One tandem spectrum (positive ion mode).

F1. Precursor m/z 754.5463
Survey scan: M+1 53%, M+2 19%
m/z 754.5384 (7); m/z 575.4691 (3); m/z 557.4571 (10) C36H61O4+ loss of C6H15NO6; m/z 325.2741 (29) C20H37O3+; m/z 307.2272 (22) C19H31O3+; m/z 233.1903 (8) C16H25O+; m/z 215.1798 (8) C16H23+; m/z 184.0736 (100); m/z 149.1328 (4); m/z 135.1170 (7) C10H15+; m/z 125.0000 (5); m/z 121.1013 (7); m/z 109.1013 (4); m/z 95.0857 (7) C7H11+; m/z 93.0700 (5) C7H9+; m/z 86.0966 (9); m/z 81.0700 (6) C6H9+; m/z 79.0544 (3)
Annotation: Fragments are those of a monogalactosyldiacylglycerol. Mass fits MGDG 16:3_17:1, C42H72O10, as [M+NH4]+. Chain lengths come from the fragments; sn-positions and double-bond positions are open. RT 4.4 min. Energy setting: 30.

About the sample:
Species: Arabidopsis thaliana
Instrument: Thermo Q Exactive HF hybrid Orbitrap
This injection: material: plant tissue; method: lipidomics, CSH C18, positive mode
Project: Arabidopsis Nit1 knockout metabolomics
Accession: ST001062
